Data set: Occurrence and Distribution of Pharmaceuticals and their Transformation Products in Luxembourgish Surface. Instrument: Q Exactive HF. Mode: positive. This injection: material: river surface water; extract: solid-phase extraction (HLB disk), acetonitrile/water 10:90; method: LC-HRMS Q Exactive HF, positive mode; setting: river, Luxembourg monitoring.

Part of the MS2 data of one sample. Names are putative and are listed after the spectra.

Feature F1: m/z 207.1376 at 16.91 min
[69.0699, 6](C5H9+ (loss of C8H10O2)) [83.0854, 21](C6H11+ (loss of C7H8O2)) [95.0854, 11](C7H11+ (loss of C6H8O2)) [99.0803, 18](C6H11O+ (loss of C7H8O)) [105.0699, 7](C8H9+ (loss of C5H10O2)) [107.0854, 13](C8H11+ (loss of C5H8O2)) [109.0647, 7](C7H9O+ (loss of C6H10O)) [109.1011, 17](C8H13+ (loss of C5H6O2)) [111.0803, 23](C7H11O+ (loss of C6H8O)) [119.0854, 19](C9H11+ (loss of C4H8O2)) [121.1011, 14](C9H13+ (loss of C4H6O2)) [123.0803, 13](C8H11O+ (loss of C5H8O)) [123.1167, 16](C9H15+ (loss of C4H4O2)) [133.1010, 24](C10H13+ (loss of C3H6O2)) [135.1166, 6](C10H15+ (loss of C3H4O2)) [137.0961, 8](C9H13O+ (loss of C4H6O)) [147.1166, 31](C11H15+ (loss of C2H4O2)) [149.0960, 12](C10H13O+ (loss of C3H6O)) [149.1322, 18](C11H17+ (loss of C2H2O2)) [151.0755, 8](C9H11O2+ (loss of C4H8)) [151.1116, 27](C10H15O+ (loss of C3H4O)) [161.0957, 8](C11H13O+ (loss of C2H6O)) [161.1322, 33](C12H17+ (loss of CH2O2)) [165.1272, 20](C11H17O+ (loss of C2H2O)) [179.1429, 11](C12H19O+ (loss of CO)) [189.1273, 27](C13H17O+ (loss of H2O)) [189.1637, 20] [207.1377, 100](precursor)
Feature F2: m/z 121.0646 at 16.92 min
[53.0387, 3](C4H5+ (loss of C4H4O)) [57.9349, 3] [58.9427, 5] [75.9453, 5] [76.9530, 3] [79.0542, 7](C6H7+ (loss of C2H2O)) [91.0541, 18](C7H7+ (loss of CH2O)) [91.9402, 4] [92.9479, 3] [93.0698, 50](C7H9+ (loss of CO)) [93.9559, 3] [94.9638, 2] [95.0490, 18](C6H7O+ (loss of C2H2)) [103.0541, 14](C8H7+ (loss of H2O)) [104.9480, 35] [105.0446, 5] [105.0698, 16] [106.9636, 23] [107.9716, 2] [109.9510, 2] [118.9636, 11] [119.0855, 3] [121.0646, 100](precursor)
Feature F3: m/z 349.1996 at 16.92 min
[95.0855, 9](C7H11+) [107.0855, 9](C8H11+) [109.1009, 15](C8H13+) [119.0854, 7](C9H11+) [121.1013, 8](C9H13+) [133.1011, 8](C10H13+) [135.0803, 8](C9H11O+) [145.1010, 8](C11H13+) [147.1167, 7](C11H15+) [149.0962, 8](C10H13O+) [151.0749, 8](C9H11O2+ (loss of C11H18O3)) [161.0958, 8](C11H13O+ (loss of C9H16O4)) [229.1217, 8](C15H17O2+ (loss of C5H12O3)) [229.1581, 9](C16H21O+ (loss of C4H8O4)) [243.1740, 9](C17H23O+ (loss of C3H6O4)) [257.1897, 9](C18H25O+ (loss of C2H4O4)) [267.1740, 9](C19H23O+ (loss of CH6O4)) [271.1693, 8](C18H23O2+ (loss of C2H6O3)) [285.1482, 10](C18H21O3+ (loss of C2H8O2)) [285.1844, 20](C19H25O2+ (loss of CH2O2 + H2O)) [289.1793, 13](C18H25O3+ (loss of C2H4O2)) [303.1581, 8](C18H23O4+ (loss of C2H6O)) [303.1948, 21](C19H27O3+ (loss of CH2O2)) [313.1794, 16](C20H25O3+ (loss of 2 H2O)) [317.1734, 8](C19H25O4+ (loss of CH4O)) [331.1526, 15] [331.1888, 37](C20H27O4+ (loss of H2O)) [349.1994, 100](precursor)
Feature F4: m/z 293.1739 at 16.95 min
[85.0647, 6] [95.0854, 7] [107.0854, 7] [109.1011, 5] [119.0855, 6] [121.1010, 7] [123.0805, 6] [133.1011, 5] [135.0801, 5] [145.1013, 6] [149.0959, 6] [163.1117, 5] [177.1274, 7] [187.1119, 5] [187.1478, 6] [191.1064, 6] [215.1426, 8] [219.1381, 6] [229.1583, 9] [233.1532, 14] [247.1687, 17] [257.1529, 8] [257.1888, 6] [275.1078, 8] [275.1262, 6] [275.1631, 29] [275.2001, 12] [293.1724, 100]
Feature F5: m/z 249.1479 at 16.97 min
[85.0648, 7](C5H9O+ (loss of C10H12O2)) [99.0804, 10](C6H11O+ (loss of C9H10O2)) [105.0698, 7](C8H9+ (loss of C7H12O3)) [107.0855, 9](C8H11+ (loss of C7H10O3)) [119.0855, 13](C9H11+ (loss of C6H10O3)) [121.1009, 12](C9H13+ (loss of C6H8O3)) [133.1011, 13](C10H13+ (loss of C5H8O3)) [147.1166, 11](C11H15+ (loss of C4H6O3)) [151.1115, 10](C10H15O+ (loss of C5H6O2)) [161.0959, 51](C11H13O+ (loss of C4H8O2)) [161.1324, 13](C12H17+ (loss of C3H4O3)) [165.1274, 14](C11H17O+ (loss of C4H4O2)) [175.1116, 12](C12H15O+ (loss of C3H6O2)) [175.1480, 10](C13H19+ (loss of C2H2O3)) [185.1324, 12](C14H17+ (loss of CH2O2 + H2O)) [189.0910, 8](C12H13O2+ (loss of C3H8O)) [189.1273, 20](C13H17O+ (loss of C2H4O2)) [189.1636, 16] [191.1429, 7](C13H19O+ (loss of C2H2O2)) [203.1069, 7](C13H15O2+ (loss of C2H6O)) [203.1429, 29](C14H19O+ (loss of CH2O2)) [205.1586, 7](C14H21O+ (loss of CO2)) [207.1380, 9](C13H19O2+ (loss of C2H2O)) [213.1633, 8] [231.1016, 9] [231.1375, 31](C15H19O2+ (loss of H2O)) [231.1738, 28] [249.1479, 100](precursor)
Feature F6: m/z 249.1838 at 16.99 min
[85.0649, 10](C5H9O+ (loss of C11H16O)) [99.0806, 12](C6H11O+ (loss of C10H14O)) [107.0855, 14](C8H11+ (loss of C8H14O2)) [119.0855, 11](C9H11+ (loss of C7H14O2)) [121.1011, 15](C9H13+ (loss of C7H12O2)) [133.1012, 20](C10H13+ (loss of C6H12O2)) [145.1011, 10](C11H13+ (loss of C5H12O2)) [147.1167, 17](C11H15+ (loss of C5H10O2)) [151.1119, 13](C10H15O+ (loss of C6H10O)) [161.0961, 54](C11H13O+ (loss of C5H12O)) [161.1323, 16](C12H17+ (loss of C4H8O2)) [163.1479, 9](C12H19+ (loss of C4H6O2)) [165.1271, 16](C11H17O+ (loss of C5H8O)) [175.1117, 15](C12H15O+ (loss of C4H10O)) [175.1484, 10](C13H19+ (loss of C3H6O2)) [185.1326, 12](C14H17+ (loss of C2H8O2)) [189.0909, 9] [189.1272, 24](C13H17O+ (loss of C3H8O)) [189.1638, 27](C14H21+ (loss of C2H4O2)) [191.1428, 12](C13H19O+ (loss of C3H6O)) [203.1429, 35](C14H19O+ (loss of C2H6O)) [203.1791, 14](C15H23+ (loss of CH2O2)) [205.1588, 9](C14H21O+ (loss of C2H4O)) [207.1381, 11](C13H19O2+ (loss of C3H6)) [213.1636, 11](C16H21+ (loss of 2 H2O)) [231.1378, 38] [231.1740, 45](C16H23O+ (loss of H2O)) [249.1845, 100](precursor)
Feature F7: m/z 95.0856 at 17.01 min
[55.0544, 16](C4H7+ (loss of C3H4)) [65.0386, 3](C5H5+ (loss of C2H6)) [67.0542, 59](C5H7+ (loss of C2H4)) [93.0699, 10] [95.0855, 100](precursor)
Feature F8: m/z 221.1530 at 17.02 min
[81.0698, 6](C6H9+ (loss of C8H12O2)) [95.0854, 7](C7H11+ (loss of C7H10O2)) [105.0698, 9](C8H9+ (loss of C6H12O2)) [107.0854, 12](C8H11+ (loss of C6H10O2)) [109.1012, 6](C8H13+ (loss of C6H8O2)) [111.0804, 17](C7H11O+ (loss of C7H10O)) [113.0596, 8](C6H9O2+ (loss of C8H12)) [119.0855, 21](C9H11+ (loss of C5H10O2)) [121.1011, 10](C9H13+ (loss of C5H8O2)) [133.1010, 20](C10H13+ (loss of C4H8O2)) [145.1012, 6](C11H13+ (loss of C3H8O2)) [147.0800, 7](C10H11O+ (loss of C4H10O)) [147.1167, 37](C11H15+ (loss of C3H6O2)) [161.0960, 13](C11H13O+ (loss of C3H8O)) [161.1323, 30](C12H17+ (loss of C2H4O2)) [163.1116, 7](C11H15O+ (loss of C3H6O)) [165.0908, 8](C10H13O2+ (loss of C4H8)) [175.1115, 9](C12H15O+ (loss of C2H6O)) [175.1480, 37](C13H19+ (loss of CH2O2)) [179.1065, 7](C11H15O2+ (loss of C3H6)) [179.1430, 8](C12H19O+ (loss of C2H2O)) [185.1324, 12](C14H17+ (loss of 2 H2O)) [191.1430, 16](C13H19O+ (loss of CH2O)) [193.1586, 6](C13H21O+ (loss of CO)) [203.1065, 11] [203.1428, 43](C14H19O+ (loss of H2O)) [203.1792, 6] [221.1533, 100](precursor)
Feature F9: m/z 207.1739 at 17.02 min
[83.0855, 17](C6H11+ (loss of C8H12O)) [95.0855, 8](C7H11+ (loss of C7H12O)) [105.0698, 6](C8H9+ (loss of C6H14O)) [107.0856, 10](C8H11+ (loss of C6H12O)) [109.0647, 5](C7H9O+ (loss of C7H14)) [109.1011, 11](C8H13+ (loss of C6H10O)) [111.0804, 17](C7H11O+ (loss of C7H12)) [119.0854, 12](C9H11+ (loss of C5H12O)) [121.1009, 8](C9H13+ (loss of C5H10O)) [123.0802, 11](C8H11O+ (loss of C6H12)) [123.1167, 14](C9H15+ (loss of C5H8O)) [133.1010, 15](C10H13+ (loss of C4H10O)) [137.0598, 5] [137.0961, 8](C9H13O+ (loss of C5H10)) [147.1167, 28](C11H15+ (loss of C3H8O)) [149.0959, 11](C10H13O+ (loss of C4H10)) [149.1324, 9](C11H17+ (loss of C3H6O)) [151.0753, 8] [151.1115, 18](C10H15O+ (loss of C4H8)) [161.0958, 5] [161.1323, 23](C12H17+ (loss of C2H6O)) [165.0905, 4] [165.1274, 16](C11H17O+ (loss of C3H6)) [179.1425, 6](C12H19O+ (loss of C2H4)) [189.0909, 4] [189.1273, 23] [189.1637, 12](C14H21+ (loss of H2O)) [207.1741, 100](precursor)
Feature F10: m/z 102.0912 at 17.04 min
[56.0497, 4](C3H6N+ (loss of C2H6O)) [57.0337, 1](C3H5O+ (loss of C2H7N)) [57.0700, 1](C4H9+ (loss of CH3NO)) [58.0653, 12](C3H8N+ (loss of C2H4O)) [60.0445, 1](C2H6NO+ (loss of C3H6)) [60.0808, 1](C3H10N+ (loss of C2H2O)) [72.0808, 2](C4H10N+ (loss of CH2O)) [74.0236, 1] [74.0600, 12](C3H8NO+ (loss of C2H4)) [74.0964, 17](C4H12N+ (loss of CO)) [84.0444, 2] [85.0284, 5] [102.0914, 100](precursor)
Feature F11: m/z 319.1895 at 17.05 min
[95.0855, 13](C7H11+) [107.0855, 13](C8H11+) [109.1010, 11](C8H13+) [121.1009, 11](C9H13+ (loss of C10H14O4)) [122.0810, 20] [123.0801, 10](C8H11O+ (loss of C11H16O3)) [133.1009, 11](C10H13+ (loss of C9H14O4)) [135.0801, 9](C9H11O+ (loss of C10H16O3)) [145.1010, 10](C11H13+ (loss of C8H14O4)) [147.1166, 10](C11H15+ (loss of C8H12O4)) [149.0956, 8](C10H13O+ (loss of C9H14O3)) [159.1168, 15](C12H15+ (loss of C7H12O4)) [163.1114, 8](C11H15O+ (loss of C8H12O3)) [171.1168, 8](C13H15+ (loss of C6H12O4)) [185.1324, 8](C14H17+ (loss of C5H10O4)) [227.1426, 9](C16H19O+ (loss of C3H8O3)) [241.1578, 9](C17H21O+ (loss of C2H6O3)) [243.1351, 28] [255.1739, 20](C18H23O+ (loss of CH2O2 + H2O)) [259.1689, 18](C17H23O2+ (loss of C2H4O2)) [273.1476, 15](C17H21O3+ (loss of C2H6O)) [273.1842, 33](C18H25O2+ (loss of CH2O2)) [283.1688, 12](C19H23O2+ (loss of 2 H2O)) [287.1620, 10] [301.1420, 15] [301.1787, 45](C19H25O3+ (loss of H2O)) [301.2147, 11] [319.1884, 100](precursor)
Feature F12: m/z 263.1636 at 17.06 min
[81.0698, 6](C6H9+ (loss of C10H14O3)) [95.0854, 6](C7H11+ (loss of C9H12O3)) [107.0855, 8](C8H11+ (loss of C8H12O3)) [109.1012, 8](C8H13+ (loss of C8H10O3)) [119.0855, 6](C9H11+ (loss of C7H12O3)) [121.1011, 10](C9H13+ (loss of C7H10O3)) [133.1011, 9](C10H13+ (loss of C6H10O3)) [147.1168, 7](C11H15+ (loss of C5H8O3)) [149.0960, 6](C10H13O+ (loss of C6H10O2)) [159.1167, 7](C12H15+ (loss of C4H8O3)) [161.0961, 6](C11H13O+ (loss of C5H10O2)) [161.1324, 9](C12H17+ (loss of C4H6O3)) [175.1118, 6](C12H15O+ (loss of C4H8O2)) [175.1482, 7](C13H19+ (loss of C3H4O3)) [189.1274, 7](C13H17O+ (loss of C3H6O2)) [199.1483, 8](C15H19+ (loss of CH2O2 + H2O)) [203.1065, 10](C13H15O2+ (loss of C3H8O)) [203.1429, 18](C14H19O+ (loss of C2H4O2)) [205.1223, 6](C13H17O2+ (loss of C3H6O)) [207.1017, 6](C12H15O3+ (loss of C4H8)) [217.1222, 9](C14H17O2+ (loss of C2H6O)) [217.1584, 18](C15H21O+ (loss of CH2O2)) [221.1534, 8](C14H21O2+ (loss of C2H2O)) [231.1376, 7](C15H19O2+ (loss of CH4O)) [245.1167, 9] [245.1532, 32](C16H21O2+ (loss of H2O)) [249.1481, 11](C15H21O3+ (loss of CH2)) [263.1633, 100](precursor)
Feature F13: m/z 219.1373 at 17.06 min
[81.0699, 9](C6H9+ (loss of C8H10O2)) [94.0651, 23] [95.0493, 7](C6H7O+ (loss of C8H12O)) [95.0854, 9](C7H11+ (loss of C7H8O2)) [107.0853, 8](C8H11+ (loss of C6H8O2)) [119.0854, 10](C9H11+ (loss of C5H8O2)) [121.1011, 8](C9H13+ (loss of C5H6O2)) [131.0854, 12](C10H11+ (loss of C4H8O2)) [133.1009, 7](C10H13+ (loss of C4H6O2)) [135.1169, 7](C10H15+ (loss of C4H4O2)) [137.0708, 18] [141.0005, 7] [145.1012, 19](C11H13+ (loss of C3H6O2)) [147.1170, 8](C11H15+ (loss of C3H4O2)) [159.0805, 8](C11H11O+ (loss of C3H8O)) [159.1167, 31](C12H15+ (loss of C2H4O2)) [161.0957, 8](C11H13O+ (loss of C3H6O)) [161.1322, 12](C12H17+ (loss of C2H2O2)) [163.0754, 7](C10H11O2+ (loss of C4H8)) [173.1324, 33](C13H17+ (loss of CH2O2)) [175.1479, 7](C13H19+ (loss of CO2)) [177.0913, 9](C11H13O2+ (loss of C3H6)) [177.1275, 10](C12H17O+ (loss of C2H2O)) [191.1429, 16](C13H19O+ (loss of CO)) [201.0912, 8] [201.1272, 22](C14H17O+ (loss of H2O)) [201.1637, 20] [219.1380, 100](precursor)
Feature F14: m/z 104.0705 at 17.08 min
[56.0496, 100](C3H6N+ (loss of CH4O2)) [57.0336, 6](C3H5O+ (loss of CH5NO)) [58.0653, 40](C3H8N+ (loss of CH2O2)) [72.0444, 19](C3H6NO+ (loss of CH4O)) [74.0600, 9](C3H8NO+ (loss of CH2O)) [76.0757, 5](C3H10NO+ (loss of CO)) [86.0600, 14](C4H8NO+ (loss of H2O)) [87.0678, 9] [104.0705, 56](precursor)
Feature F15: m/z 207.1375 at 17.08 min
[69.0698, 7](C5H9+ (loss of C8H10O2)) [83.0855, 31](C6H11+ (loss of C7H8O2)) [93.0700, 7](C7H9+ (loss of C6H10O2)) [95.0855, 12](C7H11+ (loss of C6H8O2)) [105.0699, 7](C8H9+ (loss of C5H10O2)) [107.0855, 15](C8H11+ (loss of C5H8O2)) [109.0648, 6](C7H9O+ (loss of C6H10O)) [109.1011, 20](C8H13+ (loss of C5H6O2)) [111.0804, 37](C7H11O+ (loss of C6H8O)) [119.0854, 14](C9H11+ (loss of C4H8O2)) [121.1013, 10](C9H13+ (loss of C4H6O2)) [123.0804, 20](C8H11O+ (loss of C5H8O)) [123.1167, 21](C9H15+ (loss of C4H4O2)) [133.1011, 19](C10H13+ (loss of C3H6O2)) [135.1169, 7](C10H15+ (loss of C3H4O2)) [137.0960, 8](C9H13O+ (loss of C4H6O)) [147.1167, 32](C11H15+ (loss of C2H4O2)) [149.0959, 11](C10H13O+ (loss of C3H6O)) [149.1324, 15](C11H17+ (loss of C2H2O2)) [151.0753, 11](C9H11O2+ (loss of C4H8)) [151.1117, 38](C10H15O+ (loss of C3H4O)) [161.1323, 31](C12H17+ (loss of CH2O2)) [165.1274, 19](C11H17O+ (loss of C2H2O)) [179.1427, 8](C12H19O+ (loss of CO)) [189.0907, 8] [189.1272, 21](C13H17O+ (loss of H2O)) [189.1636, 19] [207.1378, 100](precursor)
Feature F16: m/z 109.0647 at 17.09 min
[55.0543, 4](C4H7+ (loss of C3H2O)) [67.0543, 77](C5H7+ (loss of C2H2O)) [69.0698, 4] [79.0542, 10](C6H7+ (loss of CH2O)) [81.0698, 39](C6H9+ (loss of CO)) [94.0412, 9](C6H6O+•) [109.0648, 100](precursor)
Feature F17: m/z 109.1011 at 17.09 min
[55.0543, 5](C4H7+ (loss of C4H6)) [67.0543, 74](C5H7+ (loss of C3H6)) [79.0541, 10](C6H7+ (loss of C2H6)) [81.0698, 35](C6H9+ (loss of C2H4)) [91.0541, 4] [94.0413, 7] [95.0491, 3] [109.1011, 100](precursor)
Feature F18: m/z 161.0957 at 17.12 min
[55.0544, 1](C4H7+ (loss of C7H6O)) [69.0697, 1](C5H9+ (loss of C6H4O)) [81.0698, 3](C6H9+ (loss of C5H4O)) [91.0540, 3](C7H7+ (loss of C4H6O)) [93.0697, 1](C7H9+ (loss of C4H4O)) [95.0855, 1](C7H11+ (loss of C4H2O)) [101.0596, 2] [101.1048, 1] [105.0698, 15](C8H9+ (loss of C3H4O)) [107.0857, 1](C8H11+ (loss of C3H2O)) [114.9483, 1] [117.0699, 2](C9H9+ (loss of C2H4O)) [119.0854, 17](C9H11+ (loss of C2H2O)) [128.9768, 3] [129.0544, 3] [131.0854, 2](C10H11+ (loss of CH2O)) [132.9586, 2] [133.0646, 16](C9H9O+ (loss of C2H4)) [133.1011, 15](C10H13+ (loss of CO)) [143.0854, 5](C11H11+ (loss of H2O)) [146.0724, 1] [146.9742, 3] [161.0959, 100](precursor)
Feature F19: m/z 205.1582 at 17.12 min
[81.0697, 3](C6H9+ (loss of C8H12O)) [87.0441, 2] [95.0854, 5](C7H11+ (loss of C7H10O)) [97.0646, 2](C6H9O+ (loss of C8H12)) [105.0697, 6](C8H9+ (loss of C6H12O)) [107.0854, 7](C8H11+ (loss of C6H10O)) [119.0852, 5](C9H11+ (loss of C5H10O)) [121.0646, 3](C8H9O+ (loss of C6H12)) [121.1010, 7](C9H13+ (loss of C5H8O)) [131.0855, 6](C10H11+ (loss of C4H10O)) [133.1011, 4](C10H13+ (loss of C4H8O)) [135.0803, 7](C9H11O+ (loss of C5H10)) [135.1168, 5](C10H15+ (loss of C4H6O)) [145.1010, 14](C11H13+ (loss of C3H8O)) [147.1167, 10](C11H15+ (loss of C3H6O)) [149.0959, 13](C10H13O+ (loss of C4H8)) [159.0802, 3] [159.1166, 18](C12H15+ (loss of C2H6O)) [161.1323, 6](C12H17+ (loss of C2H4O)) [163.0755, 3] [163.1114, 8](C11H15O+ (loss of C3H6)) [163.1480, 4](C12H19+ (loss of C2H2O)) [177.1271, 4](C12H17O+ (loss of C2H4)) [177.1638, 5](C13H21+ (loss of CO)) [187.0753, 2] [187.1115, 14] [187.1480, 15](C14H19+ (loss of H2O)) [205.1584, 100](precursor)
Feature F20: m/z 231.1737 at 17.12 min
[69.0698, 4](C5H9+ (loss of C11H14O)) [119.0855, 2](C9H11+ (loss of C7H12O)) [133.1010, 5](C10H13+ (loss of C6H10O)) [145.1011, 2](C11H13+ (loss of C5H10O)) [147.1166, 4](C11H15+ (loss of C5H8O)) [157.1009, 3](C12H13+ (loss of C4H10O)) [159.1168, 2](C12H15+ (loss of C4H8O)) [161.0959, 39](C11H13O+ (loss of C5H10)) [171.1166, 5](C13H15+ (loss of C3H8O)) [173.1323, 2](C13H17+ (loss of C3H6O)) [175.1115, 6](C12H15O+ (loss of C4H8)) [185.1323, 6](C14H17+ (loss of C2H6O)) [189.1271, 6](C13H17O+ (loss of C3H6)) [189.1635, 2](C14H21+ (loss of C2H2O)) [203.1427, 3](C14H19O+ (loss of C2H4)) [213.1270, 5] [213.1634, 6](C16H21+ (loss of H2O)) [231.1738, 100](precursor)
Feature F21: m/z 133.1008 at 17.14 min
[91.0542, 9](C7H7+ (loss of C3H6)) [93.0697, 2](C7H9+ (loss of C3H4)) [104.9633, 2] [105.0032, 3] [105.0698, 37](C8H9+ (loss of C2H4)) [119.0189, 4] [131.0854, 4] [133.1010, 100](precursor)
Feature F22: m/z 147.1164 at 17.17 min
[91.0541, 6](C7H7+ (loss of C4H8)) [105.0699, 19](C8H9+ (loss of C3H6)) [119.0855, 36](C9H11+ (loss of C2H4)) [145.1015, 2] [147.1167, 100](precursor)

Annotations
F1 (207.1376): Ion formula C13H19O2+; adduct and structure open.
F2 (121.0646): Ion formula C8H9O+; adduct and structure open.
F3 (349.1996): Ion formula C20H29O5+; adduct and structure open.
F4 (293.1739): Unknown.
F5 (249.1479): C15H21O3+; most likely C15H20O3 as [M+H]+. No structure assigned. Class: Prenol lipids.
F6 (249.1838): Ion formula C16H25O2+; adduct and structure open. Estimated probability 1.00.
F7 (95.0856): Ion formula C7H11+; adduct and structure open.
F8 (221.1530): Ion formula C14H21O2+; adduct and structure open.
F9 (207.1739): Ion formula C14H23O+; adduct and structure open. Estimated probability 1.00.
F10 (102.0912): Ion formula C5H12NO+; adduct and structure open.
F11 (319.1895): Ion formula C19H27O4+; adduct and structure open.
F12 (263.1636): Ion formula C16H23O3+; adduct and structure open. Estimated probability 1.00.
F13 (219.1373): Ion formula C14H19O2+; adduct and structure open.
F14 (104.0705): Ion formula C4H10NO2+; adduct and structure open. Estimated probability 1.00.
F15 (207.1375): Ion formula C13H19O2+; adduct and structure open. Estimated probability 0.99.
F16 (109.0647): Ion formula C7H9O+; adduct and structure open. Estimated probability 1.00.
F17 (109.1011): Ion formula C8H13+; adduct and structure open. Estimated probability 1.00.
F18 (161.0957): Ion formula C11H13O+; adduct and structure open. Estimated probability 0.99. Possibly an in-source product of F20.
F19 (205.1582): Ion formula C14H21O+; adduct and structure open.
F20 (231.1737): Ion formula C16H23O+; adduct and structure open. Estimated probability 0.99.
F21 (133.1008): Ion formula C10H13+; adduct and structure open. Estimated probability 1.00.
F22 (147.1164): Ion formula C11H15+; adduct and structure open.
